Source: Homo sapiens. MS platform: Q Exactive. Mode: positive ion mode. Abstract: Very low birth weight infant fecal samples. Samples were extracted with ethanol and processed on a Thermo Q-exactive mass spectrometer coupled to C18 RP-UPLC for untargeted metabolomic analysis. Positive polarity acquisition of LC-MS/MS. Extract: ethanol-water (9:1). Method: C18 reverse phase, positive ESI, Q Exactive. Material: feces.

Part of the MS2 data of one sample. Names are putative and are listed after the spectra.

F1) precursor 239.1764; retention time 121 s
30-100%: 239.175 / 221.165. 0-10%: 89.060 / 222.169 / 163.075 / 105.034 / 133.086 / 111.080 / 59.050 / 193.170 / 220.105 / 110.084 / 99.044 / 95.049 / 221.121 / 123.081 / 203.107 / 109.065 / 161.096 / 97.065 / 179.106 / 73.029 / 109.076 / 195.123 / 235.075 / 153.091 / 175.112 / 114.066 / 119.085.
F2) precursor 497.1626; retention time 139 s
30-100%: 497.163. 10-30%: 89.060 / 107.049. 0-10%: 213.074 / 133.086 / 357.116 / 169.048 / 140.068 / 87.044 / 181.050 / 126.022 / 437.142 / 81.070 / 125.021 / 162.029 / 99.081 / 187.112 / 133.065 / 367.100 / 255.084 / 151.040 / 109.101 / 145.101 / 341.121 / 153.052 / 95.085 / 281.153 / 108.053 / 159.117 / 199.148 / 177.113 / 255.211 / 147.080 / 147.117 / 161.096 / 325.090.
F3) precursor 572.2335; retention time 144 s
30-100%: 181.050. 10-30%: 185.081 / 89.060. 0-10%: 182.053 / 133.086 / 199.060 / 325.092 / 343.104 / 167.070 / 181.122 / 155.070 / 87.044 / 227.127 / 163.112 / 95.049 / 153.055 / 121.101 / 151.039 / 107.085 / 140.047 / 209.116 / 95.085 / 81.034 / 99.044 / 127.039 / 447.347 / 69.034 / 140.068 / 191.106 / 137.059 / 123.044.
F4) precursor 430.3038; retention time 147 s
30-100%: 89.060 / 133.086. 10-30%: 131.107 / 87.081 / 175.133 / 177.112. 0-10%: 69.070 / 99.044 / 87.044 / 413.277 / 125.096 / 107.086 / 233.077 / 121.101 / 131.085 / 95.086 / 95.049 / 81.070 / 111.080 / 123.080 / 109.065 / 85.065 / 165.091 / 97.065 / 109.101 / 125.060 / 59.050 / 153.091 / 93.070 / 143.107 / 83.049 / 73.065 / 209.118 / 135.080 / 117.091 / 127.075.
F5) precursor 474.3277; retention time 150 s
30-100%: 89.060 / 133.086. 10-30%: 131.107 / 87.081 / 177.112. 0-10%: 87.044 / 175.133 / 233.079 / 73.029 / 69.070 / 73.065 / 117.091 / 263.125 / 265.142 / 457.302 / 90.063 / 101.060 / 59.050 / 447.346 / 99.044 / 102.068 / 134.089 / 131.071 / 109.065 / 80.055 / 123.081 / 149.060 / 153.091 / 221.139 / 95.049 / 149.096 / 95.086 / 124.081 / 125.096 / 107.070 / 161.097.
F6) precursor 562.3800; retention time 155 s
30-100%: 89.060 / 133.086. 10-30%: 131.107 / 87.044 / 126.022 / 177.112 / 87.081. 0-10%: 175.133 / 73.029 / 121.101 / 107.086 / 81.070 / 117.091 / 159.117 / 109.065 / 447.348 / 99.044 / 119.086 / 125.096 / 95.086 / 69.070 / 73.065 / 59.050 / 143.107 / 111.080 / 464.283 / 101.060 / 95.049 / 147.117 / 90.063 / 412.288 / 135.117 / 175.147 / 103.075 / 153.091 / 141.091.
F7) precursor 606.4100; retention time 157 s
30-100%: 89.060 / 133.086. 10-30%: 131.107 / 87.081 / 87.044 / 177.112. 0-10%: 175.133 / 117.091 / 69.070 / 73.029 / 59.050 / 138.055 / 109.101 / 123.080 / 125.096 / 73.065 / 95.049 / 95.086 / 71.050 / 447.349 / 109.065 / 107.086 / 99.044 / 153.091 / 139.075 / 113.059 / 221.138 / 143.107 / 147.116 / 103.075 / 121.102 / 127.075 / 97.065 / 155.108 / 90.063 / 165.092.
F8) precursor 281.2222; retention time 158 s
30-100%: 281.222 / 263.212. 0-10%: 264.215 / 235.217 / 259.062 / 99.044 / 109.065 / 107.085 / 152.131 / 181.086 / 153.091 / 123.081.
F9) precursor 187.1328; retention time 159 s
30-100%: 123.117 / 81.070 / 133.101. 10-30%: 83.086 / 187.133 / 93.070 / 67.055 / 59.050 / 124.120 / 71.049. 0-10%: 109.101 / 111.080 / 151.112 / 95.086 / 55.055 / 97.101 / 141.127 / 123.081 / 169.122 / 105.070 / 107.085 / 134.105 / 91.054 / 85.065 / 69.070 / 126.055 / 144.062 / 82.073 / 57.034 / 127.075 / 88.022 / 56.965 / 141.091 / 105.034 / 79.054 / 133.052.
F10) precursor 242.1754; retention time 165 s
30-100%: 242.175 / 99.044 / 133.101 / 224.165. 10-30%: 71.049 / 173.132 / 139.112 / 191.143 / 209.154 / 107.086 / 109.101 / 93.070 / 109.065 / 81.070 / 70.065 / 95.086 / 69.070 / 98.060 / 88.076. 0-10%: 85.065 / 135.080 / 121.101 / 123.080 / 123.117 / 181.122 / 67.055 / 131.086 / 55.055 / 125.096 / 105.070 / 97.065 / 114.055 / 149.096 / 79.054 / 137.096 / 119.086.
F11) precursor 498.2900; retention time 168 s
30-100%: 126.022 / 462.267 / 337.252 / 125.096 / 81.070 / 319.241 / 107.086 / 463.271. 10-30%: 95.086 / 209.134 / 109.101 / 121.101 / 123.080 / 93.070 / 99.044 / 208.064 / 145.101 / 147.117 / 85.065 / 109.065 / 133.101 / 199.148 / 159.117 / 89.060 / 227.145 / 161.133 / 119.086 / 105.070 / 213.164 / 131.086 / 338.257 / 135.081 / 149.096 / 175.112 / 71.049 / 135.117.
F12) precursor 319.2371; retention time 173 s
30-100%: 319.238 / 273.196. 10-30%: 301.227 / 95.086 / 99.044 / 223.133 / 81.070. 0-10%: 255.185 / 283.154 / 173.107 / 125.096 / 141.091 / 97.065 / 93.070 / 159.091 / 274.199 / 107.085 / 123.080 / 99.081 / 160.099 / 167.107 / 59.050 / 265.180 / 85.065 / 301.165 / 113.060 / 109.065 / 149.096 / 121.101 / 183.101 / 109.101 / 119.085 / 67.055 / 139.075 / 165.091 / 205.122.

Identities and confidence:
F1 (239.1764): Composition C13H23N2O2+; not identified further.
Peaks: m/z 239.175 C13H23N2O2+ precursor; m/z 221.165 C13H21N2O+; m/z 193.170 C12H21N2+; m/z 111.080 C7H11O+; m/z 105.034 C7H5O+; m/z 59.050 C3H7O+
F2 (497.1626): Likely formula C21H30O12 ([M+Na]+, ion C21H30NaO12+).
Peaks: m/z 497.163 C21H30NaO12+ precursor; m/z 437.142 C19H26NaO10+; m/z 255.084 C10H16NaO6+; m/z 213.074 C8H14NaO5+; m/z 199.148 C15H19+; m/z 187.112 C13H15O+; m/z 181.050 C9H9O4+; m/z 177.113 C8H17O4+; m/z 169.048 C6H10NaO4+; m/z 162.029 C7H7NaO3+•; m/z 161.096 C11H13O+; m/z 159.117 C12H15+; m/z 153.052 C6H10NaO3+; m/z 151.040 C8H7O3+; m/z 147.117 C11H15+; m/z 147.080 C10H11O+; m/z 145.101 C11H13+; m/z 133.086 C6H13O3+; m/z 133.065 C9H9O+; m/z 125.021 C4H6NaO3+; m/z 109.101 C8H13+; m/z 107.049 C7H7O+; m/z 99.081 C6H11O+; m/z 95.085 C7H11+; m/z 89.060 C4H9O2+; m/z 87.044 C4H7O2+; m/z 81.070 C6H9+
F3 (572.2335): Likely formula C26H34O13 ([M+NH4]+, ion C26H38NO13+). Class: Tannins.
Peaks: m/z 343.104 C15H19O9+; m/z 325.092 C15H17O8+; m/z 199.060 C9H11O5+; m/z 185.081 C9H13O4+; m/z 181.122 C11H17O2+; m/z 181.050 C9H9O4+; m/z 167.070 C9H11O3+; m/z 133.086 C6H13O3+; m/z 89.060 C4H9O2+
Possible structures for C26H34O13 [M+NH4]+ (probability): COc1cc(C(=O)OCC2OC(Oc3c(OC)cc(CCCO)cc3OC)C(O)C(O)C2O)cc(OC)c1O (in silico) (0.08); COc1cc(C(=O)OCC2OC(Oc3c(OC)cc(CC(C)O)cc3OC)C(O)C(O)C2O)cc(OC)c1O (in silico) (0.03); other (0.89)
F4 (430.3038): Likely formula C19H40O9 ([M+NH4]+, ion C19H44NO9+). Class: Organooxygen compounds.
Peaks: m/z 413.277 C19H41O9+; m/z 209.118 C12H17O3+; m/z 177.112 C8H17O4+; m/z 175.133 C9H19O3+; m/z 165.091 C10H13O2+; m/z 153.091 C9H13O2+; m/z 143.107 C8H15O2+; m/z 133.086 C6H13O3+; m/z 131.107 C7H15O2+; m/z 131.085 C10H11+; m/z 125.096 C8H13O+; m/z 125.060 C7H9O2+; m/z 123.080 C8H11O+; m/z 121.101 C9H13+; m/z 111.080 C7H11O+; m/z 109.101 C8H13+; m/z 109.065 C7H9O+; m/z 107.086 C8H11+; m/z 99.044 C5H7O2+; m/z 97.065 C6H9O+; m/z 95.086 C7H11+; m/z 95.049 C6H7O+; m/z 93.070 C7H9+; m/z 89.060 C4H9O2+; m/z 87.081 C5H11O+; m/z 87.044 C4H7O2+; m/z 85.065 C5H9O+; m/z 83.049 C5H7O+; m/z 81.070 C6H9+; m/z 73.065 C4H9O+; m/z 69.070 C5H9+; m/z 59.050 C3H7O+
Possible structures for C19H40O9 [M+NH4]+ (probability): CCCOCCOCCOCCOCCOCCOCCOCCOCCO (0.54); CC(C)OCCOCCOCCOCCOCCOCCOCCOCCO (0.07); other (0.39)
F5 (474.3277): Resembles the [M+NH4]+ spectrum of undecaethylene glycol (OCCOCCOCCOCCOCCOCCOCCOCCOCCOCCOCCO, m/z 520.3328); the precursor differs by -CH2O2. So [M+NH4]+ of C21H44O10. Treat the relationship as a lead only.
Peaks: m/z 457.302 C21H45O10+; m/z 221.139 C10H21O5+; m/z 177.112 C8H17O4+; m/z 175.133 C9H19O3+; m/z 133.086 C6H13O3+; m/z 131.107 C7H15O2+; m/z 131.071 C6H11O3+; m/z 89.060 C4H9O2+; m/z 87.081 C5H11O+; m/z 87.044 C4H7O2+; m/z 73.065 C4H9O+
F6 (562.3800): Likely formula C25H52O12 ([M+NH4]+, ion C25H56NO12+). Class: Organooxygen compounds.
Peaks: m/z 177.112 C8H17O4+; m/z 175.133 C9H19O3+; m/z 159.117 C12H15+; m/z 143.107 C8H15O2+; m/z 133.086 C6H13O3+; m/z 131.107 C7H15O2+; m/z 125.096 C8H13O+; m/z 121.101 C9H13+; m/z 119.086 C9H11+; m/z 117.091 C6H13O2+; m/z 109.065 C7H9O+; m/z 107.086 C8H11+; m/z 99.044 C5H7O2+; m/z 95.086 C7H11+; m/z 89.060 C4H9O2+; m/z 87.081 C5H11O+; m/z 87.044 C4H7O2+; m/z 81.070 C6H9+; m/z 73.065 C4H9O+; m/z 73.029 C3H5O2+; m/z 69.070 C5H9+; m/z 59.050 C3H7O+
Possible structures for C25H52O12 [M+NH4]+ (probability): CCCOCCOCCOCCOCCOCCOCCOCCOCCOCCOCCOCCO (0.24); CC(C)OCCOCCOCCOCCOCCOCCOCCOCCOCCOCCOCCO (0.13); other (0.63)
F7 (606.4100): Likely formula C27H56O13 ([M+NH4]+, ion C27H60NO13+). Class: Organooxygen compounds.
Peaks: m/z 177.112 C8H17O4+; m/z 175.133 C9H19O3+; m/z 133.086 C6H13O3+; m/z 131.107 C7H15O2+; m/z 117.091 C6H13O2+; m/z 109.101 C8H13+; m/z 89.060 C4H9O2+; m/z 87.081 C5H11O+; m/z 87.044 C4H7O2+; m/z 73.029 C3H5O2+; m/z 69.070 C5H9+; m/z 59.050 C3H7O+
Possible structures for C27H56O13 [M+NH4]+ (probability): CCCOCCOCCOCCOCCOCCOCCOCCOCCOCCOCCOCCOCCO (0.28); CC(C)OCCOCCOCCOCCOCCOCCOCCOCCOCCOCCOCCOCCO (0.24); other (0.48)
F8 (281.2222): Likely formula C16H28N2O2 ([M+H]+, ion C16H29N2O2+).
Peaks: m/z 281.222 C16H29N2O2+ precursor; m/z 263.212 C16H27N2O+; m/z 235.217 C15H27N2+
F9 (187.1328): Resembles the [M+H]+ spectrum of 3-hydroxy-8-undecenoic acid (CCC=CCCCCC(O)CC(=O)O, m/z 201.1485); the precursor differs by -CH2. Ion C10H19O3+, neutral C10H18O3. The link is tentative.
Peaks: m/z 187.133 C10H19O3+ precursor; m/z 169.122 C10H17O2+; m/z 151.112 C10H15O+; m/z 141.127 C9H17O+; m/z 133.101 C10H13+; m/z 127.075 C7H11O2+; m/z 123.117 C9H15+; m/z 123.081 C8H11O+; m/z 109.101 C8H13+; m/z 107.085 C8H11+; m/z 105.070 C8H9+; m/z 97.101 C7H13+; m/z 95.086 C7H11+; m/z 93.070 C7H9+; m/z 91.054 C7H7+; m/z 85.065 C5H9O+; m/z 83.086 C6H11+; m/z 81.070 C6H9+; m/z 79.054 C6H7+; m/z 71.049 C4H7O+; m/z 69.070 C5H9+; m/z 67.055 C5H7+; m/z 59.050 C3H7O+; m/z 57.034 C3H5O+; m/z 55.055 C4H7+
F10 (242.1754): Likely formula C13H23NO3 ([M+H]+, ion C13H24NO3+).
Peaks: m/z 242.175 C13H24NO3+ precursor; m/z 224.165 C13H22NO2+; m/z 181.122 C11H17O2+; m/z 149.096 C10H13O+; m/z 139.112 C9H15O+; m/z 137.096 C9H13O+; m/z 133.101 C10H13+; m/z 131.086 C10H11+; m/z 125.096 C8H13O+; m/z 123.117 C9H15+; m/z 123.080 C8H11O+; m/z 121.101 C9H13+; m/z 119.086 C9H11+; m/z 114.055 C5H8NO2+; m/z 109.101 C8H13+; m/z 109.065 C7H9O+; m/z 107.086 C8H11+; m/z 105.070 C8H9+; m/z 99.044 C5H7O2+; m/z 98.060 C5H8NO+; m/z 97.065 C6H9O+; m/z 95.086 C7H11+; m/z 93.070 C7H9+; m/z 88.076 C4H10NO+; m/z 85.065 C5H9O+; m/z 81.070 C6H9+; m/z 79.054 C6H7+; m/z 71.049 C4H7O+; m/z 70.065 C4H8N+; m/z 69.070 C5H9+; m/z 67.055 C5H7+; m/z 55.055 C4H7+
F11 (498.2900): Composition C26H44NO6S+; not identified further. Class: Steroids and steroid derivatives.
Peaks: m/z 462.267 C26H40NO4S+; m/z 337.252 C24H33O+; m/z 319.241 C24H31+; m/z 227.145 C16H19O+; m/z 213.164 C16H21+; m/z 209.134 C16H17+; m/z 208.064 C7H14NO4S+; m/z 199.148 C15H19+; m/z 175.112 C12H15O+; m/z 161.133 C12H17+; m/z 159.117 C12H15+; m/z 149.096 C10H13O+; m/z 147.117 C11H15+; m/z 145.101 C11H13+; m/z 135.117 C10H15+; m/z 135.081 C9H11O+; m/z 133.101 C10H13+; m/z 131.086 C10H11+; m/z 126.022 C2H8NO3S+; m/z 125.096 C8H13O+; m/z 123.080 C8H11O+; m/z 121.101 C9H13+; m/z 119.086 C9H11+; m/z 109.101 C8H13+; m/z 109.065 C7H9O+; m/z 107.086 C8H11+; m/z 105.070 C8H9+; m/z 99.044 C5H7O2+; m/z 95.086 C7H11+; m/z 93.070 C7H9+; m/z 85.065 C5H9O+; m/z 81.070 C6H9+; m/z 71.049 C4H7O+
F12 (319.2371): Level 4: C19H30N2O2 | [M+H]+.
Peaks: m/z 319.238 C19H31N2O2+ precursor; m/z 301.227 C19H29N2O+; m/z 273.196 C17H25N2O+; m/z 255.185 C17H23N2+; m/z 205.122 C13H17O2+; m/z 173.107 C11H13N2+; m/z 167.107 C10H15O2+; m/z 165.091 C10H13O2+; m/z 160.099 C10H12N2+•; m/z 159.091 C10H11N2+; m/z 149.096 C10H13O+; m/z 141.091 C8H13O2+; m/z 139.075 C8H11O2+; m/z 125.096 C8H13O+; m/z 123.080 C8H11O+; m/z 121.101 C9H13+; m/z 119.085 C9H11+; m/z 113.060 C6H9O2+; m/z 109.101 C8H13+; m/z 109.065 C7H9O+; m/z 107.085 C8H11+; m/z 99.081 C6H11O+; m/z 99.044 C5H7O2+; m/z 97.065 C6H9O+; m/z 95.086 C7H11+; m/z 93.070 C7H9+; m/z 85.065 C5H9O+; m/z 81.070 C6H9+; m/z 67.055 C5H7+; m/z 59.050 C3H7O+
